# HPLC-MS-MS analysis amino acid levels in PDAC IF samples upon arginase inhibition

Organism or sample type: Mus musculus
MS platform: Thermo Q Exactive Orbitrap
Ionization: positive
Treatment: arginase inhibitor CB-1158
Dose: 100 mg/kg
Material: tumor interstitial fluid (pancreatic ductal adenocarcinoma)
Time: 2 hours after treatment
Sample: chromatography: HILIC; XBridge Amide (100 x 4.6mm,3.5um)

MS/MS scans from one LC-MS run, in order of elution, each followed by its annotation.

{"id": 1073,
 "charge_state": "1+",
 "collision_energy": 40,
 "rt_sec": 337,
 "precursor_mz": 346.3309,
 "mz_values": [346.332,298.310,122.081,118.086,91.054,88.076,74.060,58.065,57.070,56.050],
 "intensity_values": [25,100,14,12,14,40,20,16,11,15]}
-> Ion formula C20H44NO3+; adduct and structure open. Class: Organonitrogen compounds.
Fragment ions: 56.050 C3H6N+ | 57.070 C4H9+ | 58.065 C3H8N+ | 74.060 C3H8NO+ | 88.076 C4H10NO+ | 91.054 C7H7+ | 118.086 C5H12NO2+ | 122.081 C4H12NO3+ | 298.310 C19H40NO+ (loss of CH4O2) | 346.332 precursor

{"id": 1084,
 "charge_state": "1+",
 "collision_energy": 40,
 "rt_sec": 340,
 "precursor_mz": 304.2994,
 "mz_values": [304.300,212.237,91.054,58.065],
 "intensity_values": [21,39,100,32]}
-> Benzododecinium, CCCCCCCCCCCC[N+](C)(C)Cc1ccccc1 or a close isomer (C21H38N, [M]+). Class: Benzene and substituted derivatives.
Fragment ions: 58.065 C3H8N+ | 91.054 C7H7+ | 212.237 C14H30N+ (loss of C7H8) | 304.300 precursor
Chance of each structure for C21H38N [M]+: 0.48 Benzododecinium, CCCCCCCCCCCC[N+](C)(C)Cc1ccccc1 | 0.52 none of these

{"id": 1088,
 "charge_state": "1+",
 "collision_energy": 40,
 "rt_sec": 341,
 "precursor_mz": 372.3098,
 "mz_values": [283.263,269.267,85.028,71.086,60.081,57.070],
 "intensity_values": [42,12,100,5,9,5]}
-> Level 3: C21H41NO4 | [M+H]+ | CAR 14:0 or isomer. The spectrum gives chain length, not branching or attachment site. Class: acylcarnitine.
Fragment ions: 57.070 C4H9+ | 60.081 C3H10N+ | 71.086 C5H11+ | 85.028 C4H5O2+

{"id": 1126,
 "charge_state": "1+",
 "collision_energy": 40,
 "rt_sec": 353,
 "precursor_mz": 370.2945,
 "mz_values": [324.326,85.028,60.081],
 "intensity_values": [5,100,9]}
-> Ion formula C21H40NO4+; adduct and structure open. Class: Fatty Acyls.
Fragment ions: 60.081 C3H10N+ | 85.028 C4H5O2+

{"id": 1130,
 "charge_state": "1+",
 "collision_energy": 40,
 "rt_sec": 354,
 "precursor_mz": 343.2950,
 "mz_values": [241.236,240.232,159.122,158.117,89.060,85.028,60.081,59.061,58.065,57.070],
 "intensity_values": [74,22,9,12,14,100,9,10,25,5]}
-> Ion formula C19H39N2O3+; adduct and structure open.
Fragment ions: 57.070 C4H9+ | 58.065 C3H8N+ | 59.061 C2H7N2+ | 60.081 C3H10N+ | 85.028 C4H5O2+ | 158.117 C8H16NO2+ | 240.232 C15H30NO+
Chance of each structure: 0.15 CCCCCCCCCCCC(=O)NC(CC(=O)O)C[N+](C)(C)C as [M]+ (in silico) | 0.07 Lauramidopropyl betaine, CCCCCCCCCCCC(=O)NCCC[N+](C)(C)CC(=O)[O-] as [M+H]+ | 0.78 none of these

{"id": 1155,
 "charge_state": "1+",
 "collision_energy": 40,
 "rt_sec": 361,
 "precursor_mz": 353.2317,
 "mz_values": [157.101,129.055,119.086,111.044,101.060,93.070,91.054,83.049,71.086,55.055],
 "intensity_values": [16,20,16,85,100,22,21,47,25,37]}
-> Ion formula C20H33O5+; adduct and structure open.
Fragment ions: 55.055 C4H7+ | 71.086 C5H11+ | 83.049 C5H7O+ | 91.054 C7H7+ | 93.070 C7H9+ | 101.060 C5H9O2+ | 111.044 C6H7O2+ | 119.086 C9H11+ | 129.055 C6H9O3+ | 157.101 C12H13+

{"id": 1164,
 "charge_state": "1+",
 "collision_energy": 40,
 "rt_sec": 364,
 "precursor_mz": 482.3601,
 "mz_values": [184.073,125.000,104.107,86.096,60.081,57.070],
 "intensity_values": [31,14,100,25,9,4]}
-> Lipid LPC O-16:0 (C24H52NO6P, [M+H]+), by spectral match. Branching and the place of the chain on the backbone are not determined. (ether lysophosphatidylcholine).
Fragment ions: 57.070 C4H9+ | 60.081 C3H10N+ | 86.096 C5H12N+ | 104.107 C5H14NO+ | 125.000 C2H6O4P+ | 184.073 C5H15NO4P+

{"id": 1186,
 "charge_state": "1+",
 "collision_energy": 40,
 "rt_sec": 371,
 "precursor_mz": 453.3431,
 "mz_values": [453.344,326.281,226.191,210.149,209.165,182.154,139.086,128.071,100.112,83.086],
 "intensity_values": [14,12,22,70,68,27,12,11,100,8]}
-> Ion formula C24H45N4O4+; adduct and structure open. Class: Lactams.
Fragment ions: 83.086 C6H11+ | 100.112 C6H14N+ | 128.071 C6H10NO2+ | 139.086 C7H11N2O+ | 182.154 C11H20NO+ | 209.165 C12H21N2O+ | 210.149 C12H20NO2+ | 226.191 C12H24N3O+ | 326.281 C18H36N3O2+ | 453.344 precursor

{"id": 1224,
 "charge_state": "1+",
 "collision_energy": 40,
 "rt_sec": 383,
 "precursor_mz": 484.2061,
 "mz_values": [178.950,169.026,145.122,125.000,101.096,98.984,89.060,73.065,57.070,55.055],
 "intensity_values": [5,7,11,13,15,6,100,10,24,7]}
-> Likely formula C16H36O11P2 ([M+NH4]+, ion C16H40NO11P2+). Class: Organic phosphoric acids and derivatives.
Fragment ions: 55.055 C4H7+ | 57.070 C4H9+ | 73.065 C4H9O+ | 89.060 C4H9O2+ | 98.984 H4O4P+ | 101.096 C6H13O+ | 125.000 C2H6O4P+ | 145.122 C8H17O2+ | 169.026 C4H10O5P+
Chance of each structure for C16H36O11P2 [M+NH4]+: 0.21 CCCCOCCOCCOP(=O)(O)OP(=O)(O)OCCOCCOCCCC (in silico) | 0.79 none of these

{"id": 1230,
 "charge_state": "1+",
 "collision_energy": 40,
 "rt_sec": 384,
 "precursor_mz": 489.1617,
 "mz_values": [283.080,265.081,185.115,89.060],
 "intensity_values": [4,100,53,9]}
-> Likely formula C16H36O11P2 ([M+Na]+, ion C16H36NaO11P2+).
Fragment ions: 89.060 C4H9O2+ | 185.115 C8H18NaO3+ | 265.081 C8H19NaO6P+
Chance of each structure for C16H36O11P2 [M+Na]+: 0.21 CCCCOCCOCCOP(=O)(O)OP(=O)(O)OCCOCCOCCCC (in silico) | 0.79 none of these

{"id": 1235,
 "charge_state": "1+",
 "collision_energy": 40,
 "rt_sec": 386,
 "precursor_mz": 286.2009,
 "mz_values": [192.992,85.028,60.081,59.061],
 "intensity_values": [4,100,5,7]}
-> Ion formula C15H28NO4+; adduct and structure open. Class: Fatty Acyls.
Fragment ions: 60.081 C3H10N+ | 85.028 C4H5O2+

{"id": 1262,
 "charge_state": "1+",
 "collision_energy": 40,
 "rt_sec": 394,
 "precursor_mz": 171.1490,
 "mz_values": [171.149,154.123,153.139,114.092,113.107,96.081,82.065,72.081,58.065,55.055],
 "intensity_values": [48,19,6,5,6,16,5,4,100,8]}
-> Likely formula C9H18N2O ([M+H]+, ion C9H19N2O+).
Fragment ions: 55.055 C4H7+ | 58.065 C3H8N+ | 72.081 C4H10N+ (loss of C5H9NO) | 82.065 C5H8N+ (loss of C4H11NO) | 96.081 C6H10N+ (loss of C3H9NO) | 113.107 C6H13N2+ (loss of C3H6O) | 114.092 C6H12NO+ (loss of C3H7N) | 153.139 C9H17N2+ (loss of H2O) | 154.123 C9H16NO+ (loss of NH3) | 171.149 precursor
Chance of each structure for C9H18N2O [M+H]+: 0.38 CC1(C)CC(=NO)CC(C)(C)N1 | 0.62 none of these

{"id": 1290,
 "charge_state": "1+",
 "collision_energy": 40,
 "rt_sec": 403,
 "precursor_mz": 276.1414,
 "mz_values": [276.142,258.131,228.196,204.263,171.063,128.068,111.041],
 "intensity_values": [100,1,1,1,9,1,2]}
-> Ion formula C10H23NNaO6+; adduct and structure open.
Fragment ions: 111.041 C4H8NaO2+ | 128.068 C4H11NNaO2+ | 171.063 C6H12NaO4+ | 258.131 C10H21NNaO5+ (loss of H2O) | 276.142 precursor

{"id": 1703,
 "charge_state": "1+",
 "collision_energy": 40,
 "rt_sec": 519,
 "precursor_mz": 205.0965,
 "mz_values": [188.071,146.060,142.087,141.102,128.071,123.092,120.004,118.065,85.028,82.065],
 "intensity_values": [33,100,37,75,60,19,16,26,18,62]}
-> Ion formula probably C11H13N2O2+.
Fragment ions: 82.065 C5H8N+ | 85.028 C4H5O2+ | 118.065 C8H8N+ (loss of C3H5NO2) | 123.092 C7H11N2+ (loss of C4H2O2) | 128.071 C6H10NO2+ (loss of C5H3N) | 146.060 C9H8NO+ (loss of C2H5NO) | 188.071 C11H10NO2+ (loss of NH3)
Chance of each structure for C11H12N2O2 [M+H]+: 0.28 Tryptophan, NC(Cc1c[nH]c2ccccc12)C(=O)O | 0.72 none of these

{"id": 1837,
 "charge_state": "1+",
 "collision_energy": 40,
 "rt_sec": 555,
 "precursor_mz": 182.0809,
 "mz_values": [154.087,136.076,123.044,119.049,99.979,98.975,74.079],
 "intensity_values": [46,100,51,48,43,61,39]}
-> Likely formula C9H11NO3 ([M+H]+, ion C9H12NO3+).
Fragment ions: 119.049 C8H7O+ (loss of CH5NO2) | 123.044 C7H7O2+ (loss of C2H5NO) | 136.076 C8H10NO+ (loss of CH2O2) | 154.087 C8H12NO2+ (loss of CO)
Chance of each structure for C9H11NO3 [M+H]+: 0.30 o-Tyrosine, NC(Cc1ccccc1O)C(=O)O | 0.70 none of these

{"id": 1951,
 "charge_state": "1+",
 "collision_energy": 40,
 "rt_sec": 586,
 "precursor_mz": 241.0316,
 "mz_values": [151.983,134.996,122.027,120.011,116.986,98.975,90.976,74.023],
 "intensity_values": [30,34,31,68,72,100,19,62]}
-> Best structure, with high confidence: Cystine, NC(CSSCC(N)C(=O)O)C(=O)O (C6H12N2O4S2, [M+H]+). Class: Carboxylic acids and derivatives.
Fragment ions: 74.023 C2H4NO2+ | 98.975 H3O4S+ | 120.011 C3H6NO2S+ | 122.027 C3H8NO2S+ | 151.983 C3H6NO2S2+ (loss of C3H7NO2)
Chance of each structure for C6H12N2O4S2 [M+H]+: 0.94 Cystine, NC(CSSCC(N)C(=O)O)C(=O)O | 0.06 none of these

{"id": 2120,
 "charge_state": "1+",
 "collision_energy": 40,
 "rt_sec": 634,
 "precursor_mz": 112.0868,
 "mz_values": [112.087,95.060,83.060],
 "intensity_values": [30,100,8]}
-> Best structure, with high confidence: Histamine, NCCc1c[nH]cn1 (C5H9N3, [M+H]+). Class: Organonitrogen compounds.
Fragment ions: 83.060 C4H7N2+ (loss of CH3N) | 95.060 C5H7N2+ (loss of NH3) | 112.087 precursor
Chance of each structure for C5H9N3 [M+H]+: 0.97 Histamine, NCCc1c[nH]cn1 | 0.03 none of these

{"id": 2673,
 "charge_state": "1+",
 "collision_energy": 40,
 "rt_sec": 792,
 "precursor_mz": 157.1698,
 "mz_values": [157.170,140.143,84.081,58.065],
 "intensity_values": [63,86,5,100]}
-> Level 2: 4-Amino-2,2,6,6-tetramethylpyridine | C9H20N2 | [M+H]+ | CC1(C)CC(N)CC(C)(C)N1. (Organoheterocyclic compounds > Piperidines).
Fragment ions: 58.065 C3H8N+ (loss of C6H13N) | 84.081 C5H10N+ tetrahydropyridinium (piperidine type) | 140.143 C9H18N+ (loss of NH3) | 157.170 precursor

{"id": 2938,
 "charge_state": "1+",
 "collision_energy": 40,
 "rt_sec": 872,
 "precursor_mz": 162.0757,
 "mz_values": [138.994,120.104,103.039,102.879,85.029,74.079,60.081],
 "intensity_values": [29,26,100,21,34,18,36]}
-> Ion formula C6H12NO4+; adduct and structure open.
Fragment ions: 60.081 C3H10N+ | 85.029 C4H5O2+ (loss of C2H7NO2) | 103.039 C4H7O3+ (loss of C2H5NO)
